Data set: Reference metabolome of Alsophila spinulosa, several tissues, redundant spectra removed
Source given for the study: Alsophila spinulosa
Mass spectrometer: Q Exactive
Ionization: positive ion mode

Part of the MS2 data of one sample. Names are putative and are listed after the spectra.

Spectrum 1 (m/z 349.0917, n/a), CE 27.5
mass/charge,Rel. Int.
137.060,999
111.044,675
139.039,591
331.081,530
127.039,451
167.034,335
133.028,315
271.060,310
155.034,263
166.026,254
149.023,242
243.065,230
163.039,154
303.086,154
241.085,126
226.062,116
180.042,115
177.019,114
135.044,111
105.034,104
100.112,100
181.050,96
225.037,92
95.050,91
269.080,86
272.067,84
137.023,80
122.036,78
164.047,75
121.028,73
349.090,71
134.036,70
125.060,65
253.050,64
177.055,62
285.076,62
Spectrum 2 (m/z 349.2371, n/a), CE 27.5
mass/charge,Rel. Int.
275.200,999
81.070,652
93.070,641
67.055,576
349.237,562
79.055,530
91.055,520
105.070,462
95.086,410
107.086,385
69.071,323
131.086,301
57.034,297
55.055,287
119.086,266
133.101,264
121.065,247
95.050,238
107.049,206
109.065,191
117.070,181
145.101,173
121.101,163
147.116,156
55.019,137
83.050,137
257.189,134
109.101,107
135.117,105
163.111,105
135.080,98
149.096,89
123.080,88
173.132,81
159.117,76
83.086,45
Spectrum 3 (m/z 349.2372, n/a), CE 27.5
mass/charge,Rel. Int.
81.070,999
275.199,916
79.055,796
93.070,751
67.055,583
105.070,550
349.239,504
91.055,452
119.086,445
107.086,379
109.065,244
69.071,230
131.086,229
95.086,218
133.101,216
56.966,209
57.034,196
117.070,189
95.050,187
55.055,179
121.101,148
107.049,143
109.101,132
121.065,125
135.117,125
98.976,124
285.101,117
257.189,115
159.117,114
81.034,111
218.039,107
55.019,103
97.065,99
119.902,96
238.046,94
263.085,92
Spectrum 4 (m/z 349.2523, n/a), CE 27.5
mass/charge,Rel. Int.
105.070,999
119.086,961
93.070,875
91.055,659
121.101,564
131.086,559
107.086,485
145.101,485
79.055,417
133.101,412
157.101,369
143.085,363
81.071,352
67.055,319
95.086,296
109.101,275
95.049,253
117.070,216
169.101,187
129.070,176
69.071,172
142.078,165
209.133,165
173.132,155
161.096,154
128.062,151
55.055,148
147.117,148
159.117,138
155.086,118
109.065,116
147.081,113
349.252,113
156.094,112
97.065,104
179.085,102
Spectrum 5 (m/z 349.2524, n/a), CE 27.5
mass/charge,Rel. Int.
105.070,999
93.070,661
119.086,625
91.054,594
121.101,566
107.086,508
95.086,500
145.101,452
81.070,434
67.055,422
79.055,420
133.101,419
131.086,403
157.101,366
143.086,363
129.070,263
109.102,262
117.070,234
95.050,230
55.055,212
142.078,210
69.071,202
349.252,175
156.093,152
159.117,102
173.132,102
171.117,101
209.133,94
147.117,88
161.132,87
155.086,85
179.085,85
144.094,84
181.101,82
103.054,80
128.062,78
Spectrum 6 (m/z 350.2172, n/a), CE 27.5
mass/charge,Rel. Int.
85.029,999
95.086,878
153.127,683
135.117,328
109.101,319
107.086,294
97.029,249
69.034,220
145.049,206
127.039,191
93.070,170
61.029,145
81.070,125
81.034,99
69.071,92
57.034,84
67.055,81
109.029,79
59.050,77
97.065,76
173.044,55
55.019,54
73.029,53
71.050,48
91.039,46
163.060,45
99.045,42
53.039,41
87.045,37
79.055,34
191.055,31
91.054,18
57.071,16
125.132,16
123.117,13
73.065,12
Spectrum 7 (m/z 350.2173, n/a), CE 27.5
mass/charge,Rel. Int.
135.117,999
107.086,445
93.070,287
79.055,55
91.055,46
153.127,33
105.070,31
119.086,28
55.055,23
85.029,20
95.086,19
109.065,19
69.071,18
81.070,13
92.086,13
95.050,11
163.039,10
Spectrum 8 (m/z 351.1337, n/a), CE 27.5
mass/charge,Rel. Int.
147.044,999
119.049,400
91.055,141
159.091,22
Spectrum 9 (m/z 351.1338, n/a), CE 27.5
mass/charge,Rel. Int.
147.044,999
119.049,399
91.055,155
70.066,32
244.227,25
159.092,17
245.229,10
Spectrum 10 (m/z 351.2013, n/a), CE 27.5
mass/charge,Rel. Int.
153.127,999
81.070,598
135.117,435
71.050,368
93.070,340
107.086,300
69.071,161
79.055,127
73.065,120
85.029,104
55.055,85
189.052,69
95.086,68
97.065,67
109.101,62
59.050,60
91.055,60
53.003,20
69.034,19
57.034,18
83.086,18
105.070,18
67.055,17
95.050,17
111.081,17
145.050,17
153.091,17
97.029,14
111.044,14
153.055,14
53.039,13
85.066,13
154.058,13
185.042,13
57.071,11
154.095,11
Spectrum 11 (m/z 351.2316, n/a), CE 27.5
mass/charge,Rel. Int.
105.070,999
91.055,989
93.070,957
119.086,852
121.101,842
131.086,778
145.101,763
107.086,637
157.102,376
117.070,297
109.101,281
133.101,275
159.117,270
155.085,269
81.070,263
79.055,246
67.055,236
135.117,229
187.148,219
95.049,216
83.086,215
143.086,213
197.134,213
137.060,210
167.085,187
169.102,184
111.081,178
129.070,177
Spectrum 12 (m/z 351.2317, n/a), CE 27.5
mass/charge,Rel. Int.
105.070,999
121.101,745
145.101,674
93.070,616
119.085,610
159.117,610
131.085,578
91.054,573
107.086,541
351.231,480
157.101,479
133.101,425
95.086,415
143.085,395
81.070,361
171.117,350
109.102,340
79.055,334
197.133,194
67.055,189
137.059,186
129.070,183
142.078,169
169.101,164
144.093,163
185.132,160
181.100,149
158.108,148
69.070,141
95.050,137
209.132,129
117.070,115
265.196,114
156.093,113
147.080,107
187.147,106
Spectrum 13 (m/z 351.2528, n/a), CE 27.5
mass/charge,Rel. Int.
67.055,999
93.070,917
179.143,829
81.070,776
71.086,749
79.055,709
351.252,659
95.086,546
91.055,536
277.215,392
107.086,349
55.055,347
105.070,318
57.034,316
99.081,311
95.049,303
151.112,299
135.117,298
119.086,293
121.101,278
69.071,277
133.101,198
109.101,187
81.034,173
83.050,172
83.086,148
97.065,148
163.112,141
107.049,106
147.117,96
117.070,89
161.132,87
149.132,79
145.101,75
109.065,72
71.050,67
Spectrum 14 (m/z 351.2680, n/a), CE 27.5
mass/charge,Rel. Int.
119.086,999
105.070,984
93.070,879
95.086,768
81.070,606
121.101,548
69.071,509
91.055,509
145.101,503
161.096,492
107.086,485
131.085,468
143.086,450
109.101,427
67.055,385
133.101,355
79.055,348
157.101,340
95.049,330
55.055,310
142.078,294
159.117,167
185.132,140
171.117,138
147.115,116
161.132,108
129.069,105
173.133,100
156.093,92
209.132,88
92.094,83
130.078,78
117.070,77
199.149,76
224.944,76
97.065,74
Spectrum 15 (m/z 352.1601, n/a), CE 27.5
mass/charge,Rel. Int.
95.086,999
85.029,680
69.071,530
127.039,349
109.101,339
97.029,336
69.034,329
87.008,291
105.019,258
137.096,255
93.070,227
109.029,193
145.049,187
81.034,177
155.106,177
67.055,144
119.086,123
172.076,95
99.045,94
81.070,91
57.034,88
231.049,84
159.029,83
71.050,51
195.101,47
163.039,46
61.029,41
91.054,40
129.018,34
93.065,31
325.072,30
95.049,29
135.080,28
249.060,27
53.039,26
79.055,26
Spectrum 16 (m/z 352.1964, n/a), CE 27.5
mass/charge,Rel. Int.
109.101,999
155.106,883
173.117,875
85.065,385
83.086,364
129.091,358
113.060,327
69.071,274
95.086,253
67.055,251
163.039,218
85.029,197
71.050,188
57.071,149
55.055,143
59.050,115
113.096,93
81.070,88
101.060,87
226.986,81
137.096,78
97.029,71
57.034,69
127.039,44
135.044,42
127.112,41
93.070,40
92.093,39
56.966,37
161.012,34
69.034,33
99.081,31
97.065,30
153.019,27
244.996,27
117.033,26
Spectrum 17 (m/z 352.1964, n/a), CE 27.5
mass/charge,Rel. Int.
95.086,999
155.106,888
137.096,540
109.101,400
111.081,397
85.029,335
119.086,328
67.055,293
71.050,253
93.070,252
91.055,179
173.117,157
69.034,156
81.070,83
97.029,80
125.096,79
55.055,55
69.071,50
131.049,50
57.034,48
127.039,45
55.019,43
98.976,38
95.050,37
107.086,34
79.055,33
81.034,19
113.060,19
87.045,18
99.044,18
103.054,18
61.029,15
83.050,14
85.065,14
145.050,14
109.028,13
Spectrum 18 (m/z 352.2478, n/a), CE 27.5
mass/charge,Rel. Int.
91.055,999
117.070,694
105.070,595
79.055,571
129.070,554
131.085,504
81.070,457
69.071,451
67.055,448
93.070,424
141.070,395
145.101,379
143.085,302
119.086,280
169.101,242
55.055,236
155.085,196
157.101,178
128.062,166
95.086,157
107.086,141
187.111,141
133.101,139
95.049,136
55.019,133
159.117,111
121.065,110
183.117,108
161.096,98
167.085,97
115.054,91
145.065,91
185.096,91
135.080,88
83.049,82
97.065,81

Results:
1 (349.0917): C17H17O8+; most likely C17H16O8 as [M+H]+. No structure assigned.
Peak formulas, by exact mass: m/z 95.050 C6H7O+ | m/z 105.034 C7H5O+ | m/z 111.044 C6H7O2+ | m/z 121.028 C7H5O2+ | m/z 125.060 C7H9O2+ | m/z 127.039 C6H7O3+ | m/z 133.028 C8H5O2+ | m/z 135.044 C8H7O2+ | m/z 137.023 C7H5O3+ | m/z 137.060 C8H9O2+ | m/z 139.039 C7H7O3+ | m/z 149.023 C8H5O3+ | m/z 155.034 C7H7O4+ (C10H10O4 lost) | m/z 163.039 C9H7O3+ (C8H10O5 lost) | m/z 166.026 C8H6O4+• | m/z 167.034 C8H7O4+ (C9H10O4 lost) | m/z 177.019 C9H5O4+ (C8H12O4 lost) | m/z 177.055 C10H9O3+ (C7H8O5 lost) | m/z 180.042 C9H8O4+• | m/z 181.050 C9H9O4+ (C8H8O4 lost) | m/z 226.062 C14H10O3+• | m/z 243.065 C14H11O4+ (C3H6O4 lost) | m/z 253.050 C15H9O4+ (C2H8O4 lost) | m/z 269.080 C16H13O4+ (CH4O4 lost) | m/z 271.060 C15H11O5+ (C2H6O3 lost) | m/z 285.076 C16H13O5+ (CH2O2 + H2O lost) | m/z 303.086 C16H15O6+ (CH2O2 lost) | m/z 331.081 C17H15O7+ (H2O lost) | m/z 349.090 precursor
2 (349.2371): Ion formula C21H33O4+; adduct and structure open.
Candidates for C21H34O5 [M+H-H2O]+, with the chance of each: CCC=CCC1C(=O)C=CC1CCCCCCCC(=O)OCC(O)CO: 0.38 | not listed: 0.62
Peak formulas, by exact mass: m/z 55.019 C3H3O+ | m/z 55.055 C4H7+ | m/z 57.034 C3H5O+ | m/z 67.055 C5H7+ | m/z 69.071 C5H9+ | m/z 79.055 C6H7+ | m/z 81.070 C6H9+ | m/z 83.050 C5H7O+ | m/z 83.086 C6H11+ | m/z 91.055 C7H7+ | m/z 93.070 C7H9+ | m/z 95.050 C6H7O+ | m/z 95.086 C7H11+ | m/z 105.070 C8H9+ | m/z 107.049 C7H7O+ | m/z 107.086 C8H11+ | m/z 109.065 C7H9O+ | m/z 109.101 C8H13+ | m/z 117.070 C9H9+ | m/z 119.086 C9H11+ | m/z 121.065 C8H9O+ | m/z 121.101 C9H13+ | m/z 123.080 C8H11O+ | m/z 131.086 C10H11+ | m/z 133.101 C10H13+ | m/z 135.080 C9H11O+ | m/z 135.117 C10H15+ | m/z 145.101 C11H13+ | m/z 147.116 C11H15+ | m/z 149.096 C10H13O+ | m/z 159.117 C12H15+ (C9H18O4 lost) | m/z 163.111 C11H15O+ (C10H18O3 lost) | m/z 257.189 C18H25O+ (C3H8O3 lost) | m/z 275.200 C18H27O2+ (C3H6O2 lost) | m/z 349.237 precursor
3 (349.2372): Ion formula C21H33O4+; adduct and structure open.
Candidates for C21H34O5 [M+H-H2O]+, with the chance of each: CCC=CCC1C(=O)C=CC1CCCCCCCC(=O)OCC(O)CO: 0.38 | not listed: 0.62
Peak formulas, by exact mass: m/z 55.019 C3H3O+ | m/z 55.055 C4H7+ | m/z 57.034 C3H5O+ | m/z 67.055 C5H7+ | m/z 69.071 C5H9+ | m/z 79.055 C6H7+ | m/z 81.034 C5H5O+ | m/z 81.070 C6H9+ | m/z 91.055 C7H7+ | m/z 93.070 C7H9+ | m/z 95.050 C6H7O+ | m/z 95.086 C7H11+ | m/z 97.065 C6H9O+ | m/z 105.070 C8H9+ | m/z 107.049 C7H7O+ | m/z 107.086 C8H11+ | m/z 109.065 C7H9O+ | m/z 109.101 C8H13+ | m/z 117.070 C9H9+ | m/z 119.086 C9H11+ | m/z 121.065 C8H9O+ | m/z 121.101 C9H13+ | m/z 131.086 C10H11+ | m/z 133.101 C10H13+ | m/z 135.117 C10H15+ | m/z 159.117 C12H15+ (C9H18O4 lost) | m/z 349.239 precursor
4 (349.2523): Ion formula C25H33O+; adduct and structure open.
Candidates, with the chance of each: CC(C=O)=CC=CC=C(C)C=CC=C(C)C=CC1C(C)=CC(O)CC1(C)C as [M+H-H2O]+: 0.09 | CC(C=O)=CC=CC=C(C)C=CC=C(C)C=CC1C(C)=CC=CC1(C)C as [M+H]+ (in silico): 0.04 | CC(C)=CC=CC(C)=CC=CC(C)=CC=CC=C(C)C=CC=C(C)C=O as [M+H]+ (in silico): 0.03 | not listed: 0.84
Peak formulas, by exact mass: m/z 55.055 C4H7+ | m/z 67.055 C5H7+ | m/z 69.071 C5H9+ | m/z 79.055 C6H7+ | m/z 81.071 C6H9+ | m/z 91.055 C7H7+ | m/z 93.070 C7H9+ | m/z 95.049 C6H7O+ | m/z 95.086 C7H11+ | m/z 97.065 C6H9O+ | m/z 105.070 C8H9+ | m/z 107.086 C8H11+ | m/z 109.065 C7H9O+ | m/z 109.101 C8H13+ | m/z 117.070 C9H9+ | m/z 119.086 C9H11+ | m/z 121.101 C9H13+ | m/z 128.062 C10H8+• | m/z 129.070 C10H9+ | m/z 131.086 C10H11+ | m/z 133.101 C10H13+ | m/z 142.078 C11H10+• | m/z 143.085 C11H11+ | m/z 145.101 C11H13+ | m/z 147.081 C10H11O+ | m/z 147.117 C11H15+ | m/z 155.086 C12H11+ (C13H22O lost) | m/z 156.094 C12H12+• | m/z 157.101 C12H13+ (C13H20O lost) | m/z 159.117 C12H15+ (C13H18O lost) | m/z 161.096 C11H13O+ (C14H20 lost) | m/z 169.101 C13H13+ (C12H20O lost) | m/z 173.132 C13H17+ (C12H16O lost) | m/z 179.085 C14H11+ (C11H22O lost) | m/z 209.133 C16H17+ (C9H16O lost) | m/z 349.252 precursor
5 (349.2524): Ion formula C25H33O+; adduct and structure open.
Candidates, with the chance of each: CC(C=O)=CC=CC=C(C)C=CC=C(C)C=CC1C(C)=CC(O)CC1(C)C as [M+H-H2O]+: 0.09 | CC(C=O)=CC=CC=C(C)C=CC=C(C)C=CC1C(C)=CC=CC1(C)C as [M+H]+ (in silico): 0.04 | CC(C)=CC=CC(C)=CC=CC(C)=CC=CC=C(C)C=CC=C(C)C=O as [M+H]+ (in silico): 0.03 | not listed: 0.84
Peak formulas, by exact mass: m/z 55.055 C4H7+ | m/z 67.055 C5H7+ | m/z 69.071 C5H9+ | m/z 79.055 C6H7+ | m/z 81.070 C6H9+ | m/z 91.054 C7H7+ | m/z 93.070 C7H9+ | m/z 95.050 C6H7O+ | m/z 95.086 C7H11+ | m/z 103.054 C8H7+ | m/z 105.070 C8H9+ | m/z 107.086 C8H11+ | m/z 109.102 C8H13+ | m/z 117.070 C9H9+ | m/z 119.086 C9H11+ | m/z 121.101 C9H13+ | m/z 129.070 C10H9+ | m/z 131.086 C10H11+ | m/z 133.101 C10H13+ | m/z 142.078 C11H10+• | m/z 143.086 C11H11+ | m/z 145.101 C11H13+ | m/z 147.117 C11H15+ | m/z 155.086 C12H11+ (C13H22O lost) | m/z 156.093 C12H12+• | m/z 157.101 C12H13+ (C13H20O lost) | m/z 159.117 C12H15+ (C13H18O lost) | m/z 161.132 C12H17+ (C13H16O lost) | m/z 171.117 C13H15+ (C12H18O lost) | m/z 173.132 C13H17+ (C12H16O lost) | m/z 179.085 C14H11+ (C11H22O lost) | m/z 181.101 C14H13+ (C11H20O lost) | m/z 209.133 C16H17+ (C9H16O lost) | m/z 349.252 precursor
6 (350.2172): C16H32NO7+; most likely C16H28O7 as [M+NH4]+. No structure assigned. Class: Prenol lipids.
Peak formulas, by exact mass: m/z 53.039 C4H5+ | m/z 55.019 C3H3O+ | m/z 57.034 C3H5O+ | m/z 59.050 C3H7O+ | m/z 61.029 C2H5O2+ | m/z 67.055 C5H7+ | m/z 69.034 C4H5O+ | m/z 69.071 C5H9+ | m/z 71.050 C4H7O+ | m/z 73.029 C3H5O2+ | m/z 81.034 C5H5O+ | m/z 81.070 C6H9+ | m/z 85.029 C4H5O2+ | m/z 91.039 C3H7O3+ | m/z 93.070 C7H9+ | m/z 95.086 C7H11+ | m/z 97.029 C5H5O2+ | m/z 97.065 C6H9O+ | m/z 99.045 C5H7O2+ | m/z 107.086 C8H11+ | m/z 109.029 C6H5O2+ | m/z 109.101 C8H13+ | m/z 127.039 C6H7O3+ | m/z 135.117 C10H15+ | m/z 145.049 C6H9O4+ | m/z 153.127 C10H17O+ (C6H15NO6 lost) | m/z 163.060 C6H11O5+ (C10H21NO2 lost) | m/z 173.044 C7H9O5+ (C9H23NO2 lost)
7 (350.2173): C16H32NO7+; most likely C16H28O7 as [M+NH4]+. No structure assigned. Class: Prenol lipids.
Peak formulas, by exact mass: m/z 79.055 C6H7+ | m/z 91.055 C7H7+ | m/z 93.070 C7H9+ | m/z 107.086 C8H11+ | m/z 135.117 C10H15+
8 (351.1337): C20H19N2O4+; most likely C20H18N2O4 as [M+H]+. No structure assigned.
Candidates for C20H18N2O4 [M+H]+, with the chance of each: O=C(C=Cc1ccc(O)cc1)NC(Cc1c[nH]c2ccccc12)C(=O)O: 0.38 | not listed: 0.62
Peak formulas, by exact mass: m/z 91.055 C7H7+ | m/z 119.049 C8H7O+ | m/z 147.044 C9H7O2+
9 (351.1338): C20H19N2O4+; most likely C20H18N2O4 as [M+H]+. No structure assigned.
Candidates for C20H18N2O4 [M+H]+, with the chance of each: O=C(C=Cc1ccc(O)cc1)NC(Cc1c[nH]c2ccccc12)C(=O)O: 0.38 | not listed: 0.62
Peak formulas, by exact mass: m/z 91.055 C7H7+ | m/z 119.049 C8H7O+ | m/z 147.044 C9H7O2+
10 (351.2013): C16H31O8+; most likely C16H30O8 as [M+H]+. No structure assigned.
Peak formulas, by exact mass: m/z 55.055 C4H7+ | m/z 59.050 C3H7O+ | m/z 69.071 C5H9+ | m/z 71.050 C4H7O+ | m/z 73.065 C4H9O+ | m/z 79.055 C6H7+ | m/z 81.070 C6H9+ | m/z 85.029 C4H5O2+ | m/z 91.055 C7H7+ | m/z 93.070 C7H9+ | m/z 95.086 C7H11+ | m/z 97.065 C6H9O+ | m/z 107.086 C8H11+ | m/z 109.101 C8H13+ | m/z 135.117 C10H15+ | m/z 153.127 C10H17O+ (C6H14O7 lost)
11 (351.2316): Ion formula C24H31O2+; adduct and structure open.
Peak formulas, by exact mass: m/z 67.055 C5H7+ | m/z 79.055 C6H7+ | m/z 81.070 C6H9+ | m/z 83.086 C6H11+ | m/z 91.055 C7H7+ | m/z 93.070 C7H9+ | m/z 95.049 C6H7O+ | m/z 105.070 C8H9+ | m/z 107.086 C8H11+ | m/z 109.101 C8H13+ | m/z 111.081 C7H11O+ | m/z 117.070 C9H9+ | m/z 119.086 C9H11+ | m/z 121.101 C9H13+ | m/z 129.070 C10H9+ | m/z 131.086 C10H11+ | m/z 133.101 C10H13+ | m/z 135.117 C10H15+ | m/z 137.060 C8H9O2+ | m/z 143.086 C11H11+ | m/z 145.101 C11H13+ | m/z 155.085 C12H11+ (C12H20O2 lost) | m/z 157.102 C12H13+ (C12H18O2 lost) | m/z 159.117 C12H15+ (C12H16O2 lost) | m/z 167.085 C13H11+ (C11H20O2 lost) | m/z 169.102 C13H13+ (C11H18O2 lost) | m/z 187.148 C14H19+ (C10H12O2 lost)
12 (351.2317): Ion formula C24H31O2+; adduct and structure open.
Candidates, with the chance of each: Bufalin, CC12CCC(O)CC1CCC1C2CCC2(C)C(c3ccc(=O)oc3)CCC12O as [M+H-2H2O]+: 0.07 | CC1=CC2=CCC3C(C(O)CC4(C)C3C3CC3C43CCC(=O)O3)C2(C)CC1 as [M+H-H2O]+: 0.04 | not listed: 0.89
Peak formulas, by exact mass: m/z 67.055 C5H7+ | m/z 69.070 C5H9+ | m/z 79.055 C6H7+ | m/z 81.070 C6H9+ | m/z 91.054 C7H7+ | m/z 93.070 C7H9+ | m/z 95.050 C6H7O+ | m/z 95.086 C7H11+ | m/z 105.070 C8H9+ | m/z 107.086 C8H11+ | m/z 109.102 C8H13+ | m/z 117.070 C9H9+ | m/z 119.085 C9H11+ | m/z 121.101 C9H13+ | m/z 129.070 C10H9+ | m/z 131.085 C10H11+ | m/z 133.101 C10H13+ | m/z 137.059 C8H9O2+ | m/z 142.078 C11H10+• | m/z 143.085 C11H11+ | m/z 144.093 C11H12+• | m/z 145.101 C11H13+ | m/z 147.080 C10H11O+ | m/z 156.093 C12H12+• | m/z 157.101 C12H13+ (C12H18O2 lost) | m/z 158.108 C12H14+• | m/z 159.117 C12H15+ (C12H16O2 lost) | m/z 169.101 C13H13+ (C11H18O2 lost) | m/z 171.117 C13H15+ (C11H16O2 lost) | m/z 181.100 C14H13+ (C10H18O2 lost) | m/z 185.132 C14H17+ (C10H14O2 lost) | m/z 187.147 C14H19+ (C10H12O2 lost) | m/z 197.133 C15H17+ (C9H14O2 lost) | m/z 209.132 C16H17+ (C8H14O2 lost) | m/z 265.196 C20H25+ (C4H6O2 lost) | m/z 351.231 precursor
13 (351.2528): Ion formula C21H35O4+; adduct and structure open.
Peak formulas, by exact mass: m/z 55.055 C4H7+ | m/z 57.034 C3H5O+ | m/z 67.055 C5H7+ | m/z 69.071 C5H9+ | m/z 71.050 C4H7O+ | m/z 71.086 C5H11+ | m/z 79.055 C6H7+ | m/z 81.034 C5H5O+ | m/z 81.070 C6H9+ | m/z 83.050 C5H7O+ | m/z 83.086 C6H11+ | m/z 91.055 C7H7+ | m/z 93.070 C7H9+ | m/z 95.049 C6H7O+ | m/z 95.086 C7H11+ | m/z 97.065 C6H9O+ | m/z 99.081 C6H11O+ | m/z 105.070 C8H9+ | m/z 107.049 C7H7O+ | m/z 107.086 C8H11+ | m/z 109.065 C7H9O+ | m/z 109.101 C8H13+ | m/z 117.070 C9H9+ | m/z 119.086 C9H11+ | m/z 121.101 C9H13+ | m/z 133.101 C10H13+ | m/z 135.117 C10H15+ | m/z 145.101 C11H13+ | m/z 147.117 C11H15+ | m/z 149.132 C11H17+ | m/z 151.112 C10H15O+ | m/z 161.132 C12H17+ (C9H18O4 lost) | m/z 163.112 C11H15O+ (C10H20O3 lost) | m/z 179.143 C12H19O+ (C9H16O3 lost) | m/z 351.252 precursor
14 (351.2680): Ion formula C25H35O+; adduct and structure open. Class: Prenol lipids.
Peak formulas, by exact mass: m/z 55.055 C4H7+ | m/z 67.055 C5H7+ | m/z 69.071 C5H9+ | m/z 79.055 C6H7+ | m/z 81.070 C6H9+ | m/z 91.055 C7H7+ | m/z 93.070 C7H9+ | m/z 95.049 C6H7O+ | m/z 95.086 C7H11+ | m/z 97.065 C6H9O+ | m/z 105.070 C8H9+ | m/z 107.086 C8H11+ | m/z 109.101 C8H13+ | m/z 117.070 C9H9+ | m/z 119.086 C9H11+ | m/z 121.101 C9H13+ | m/z 129.069 C10H9+ | m/z 131.085 C10H11+ | m/z 133.101 C10H13+ | m/z 142.078 C11H10+• | m/z 143.086 C11H11+ | m/z 145.101 C11H13+ | m/z 157.101 C12H13+ (C13H22O lost) | m/z 159.117 C12H15+ (C13H20O lost) | m/z 161.096 C11H13O+ (C14H22 lost) | m/z 161.132 C12H17+ (C13H18O lost) | m/z 171.117 C13H15+ (C12H20O lost) | m/z 173.133 C13H17+ (C12H18O lost) | m/z 185.132 C14H17+ (C11H18O lost) | m/z 199.149 C15H19+ (C10H16O lost) | m/z 209.132 C16H17+ (C9H18O lost)
15 (352.1601): C14H26NO9+; most likely C14H22O9 as [M+NH4]+. No structure assigned.
Peak formulas, by exact mass: m/z 57.034 C3H5O+ | m/z 61.029 C2H5O2+ | m/z 67.055 C5H7+ | m/z 69.034 C4H5O+ | m/z 69.071 C5H9+ | m/z 71.050 C4H7O+ | m/z 81.034 C5H5O+ | m/z 81.070 C6H9+ | m/z 85.029 C4H5O2+ | m/z 87.008 C3H3O3+ | m/z 91.054 C7H7+ | m/z 93.070 C7H9+ | m/z 95.086 C7H11+ | m/z 97.029 C5H5O2+ | m/z 99.045 C5H7O2+ | m/z 105.019 C3H5O4+ | m/z 109.029 C6H5O2+ | m/z 109.101 C8H13+ | m/z 119.086 C9H11+ | m/z 127.039 C6H7O3+ | m/z 137.096 C9H13O+ | m/z 145.049 C6H9O4+ | m/z 155.106 C9H15O2+ (C5H11NO7 lost) | m/z 159.029 C6H7O5+ (C8H19NO4 lost) | m/z 163.039 C9H7O3+ (C5H19NO6 lost) | m/z 172.076 C11H10NO+ (C3H16O8 lost) | m/z 195.101 C11H15O3+ (C3H11NO6 lost)
16 (352.1964): C15H30NO8+; most likely C15H26O8 as [M+NH4]+. No structure assigned.
Peak formulas, by exact mass: m/z 55.055 C4H7+ | m/z 57.034 C3H5O+ | m/z 57.071 C4H9+ | m/z 59.050 C3H7O+ | m/z 67.055 C5H7+ | m/z 69.071 C5H9+ | m/z 71.050 C4H7O+ | m/z 81.070 C6H9+ | m/z 83.086 C6H11+ | m/z 85.029 C4H5O2+ | m/z 85.065 C5H9O+ | m/z 93.070 C7H9+ | m/z 95.086 C7H11+ | m/z 97.029 C5H5O2+ | m/z 101.060 C5H9O2+ | m/z 109.101 C8H13+ | m/z 113.060 C6H9O2+ | m/z 113.096 C7H13O+ | m/z 127.039 C6H7O3+ | m/z 127.112 C8H15O+ | m/z 129.091 C7H13O2+ | m/z 135.044 C8H7O2+ | m/z 137.096 C9H13O+ | m/z 155.106 C9H15O2+ (C6H15NO6 lost) | m/z 163.039 C9H7O3+ (C6H23NO5 lost) | m/z 173.117 C9H17O3+ (C6H13NO5 lost)
17 (352.1964): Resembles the [M+NH4]+ spectrum of 2-[(2E)-4-hydroxy-3,7-dimethylocta-2,6-dienoxy]-6-(hydroxymethyl)oxane-3,4,5-triol (CC(C)=CCC(O)C(C)=CCOC1OC(CO)C(O)C(O)C1O, m/z 350.2173); the precursor differs by +O -CH2. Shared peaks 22, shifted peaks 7. Ion C15H30NO8+, neutral C15H26O8. The formula is firmer than the structure.
Peak formulas, by exact mass: m/z 55.019 C3H3O+ | m/z 55.055 C4H7+ | m/z 57.034 C3H5O+ | m/z 61.029 C2H5O2+ | m/z 67.055 C5H7+ | m/z 69.034 C4H5O+ | m/z 69.071 C5H9+ | m/z 71.050 C4H7O+ | m/z 79.055 C6H7+ | m/z 81.034 C5H5O+ | m/z 81.070 C6H9+ | m/z 83.050 C5H7O+ | m/z 85.029 C4H5O2+ | m/z 85.065 C5H9O+ | m/z 87.045 C4H7O2+ | m/z 91.055 C7H7+ | m/z 93.070 C7H9+ | m/z 95.050 C6H7O+ | m/z 95.086 C7H11+ | m/z 97.029 C5H5O2+ | m/z 99.044 C5H7O2+ | m/z 107.086 C8H11+ | m/z 109.028 C6H5O2+ | m/z 109.101 C8H13+ | m/z 111.081 C7H11O+ | m/z 119.086 C9H11+ | m/z 125.096 C8H13O+ | m/z 127.039 C6H7O3+ | m/z 137.096 C9H13O+ | m/z 145.050 C6H9O4+ | m/z 155.106 C9H15O2+ (C6H15NO6 lost)
18 (352.2478): C20H34NO4+; most likely C20H30O4 as [M+NH4]+. No structure assigned.
Peak formulas, by exact mass: m/z 55.019 C3H3O+ | m/z 55.055 C4H7+ | m/z 67.055 C5H7+ | m/z 69.071 C5H9+ | m/z 79.055 C6H7+ | m/z 81.070 C6H9+ | m/z 83.049 C5H7O+ | m/z 91.055 C7H7+ | m/z 93.070 C7H9+ | m/z 95.049 C6H7O+ | m/z 95.086 C7H11+ | m/z 97.065 C6H9O+ | m/z 105.070 C8H9+ | m/z 107.086 C8H11+ | m/z 115.054 C9H7+ | m/z 117.070 C9H9+ | m/z 119.086 C9H11+ | m/z 121.065 C8H9O+ | m/z 128.062 C10H8+• | m/z 129.070 C10H9+ | m/z 131.085 C10H11+ | m/z 133.101 C10H13+ | m/z 135.080 C9H11O+ | m/z 141.070 C11H9+ | m/z 143.085 C11H11+ | m/z 145.065 C10H9O+ | m/z 145.101 C11H13+ | m/z 155.085 C12H11+ (C8H23NO4 lost) | m/z 157.101 C12H13+ (C8H21NO4 lost) | m/z 159.117 C12H15+ (C8H19NO4 lost) | m/z 161.096 C11H13O+ (C9H21NO3 lost) | m/z 167.085 C13H11+ (C7H23NO4 lost) | m/z 169.101 C13H13+ (C7H21NO4 lost) | m/z 183.117 C14H15+ (C6H19NO4 lost) | m/z 185.096 C13H13O+ (C7H21NO3 lost) | m/z 187.111 C13H15O+ (C7H19NO3 lost)
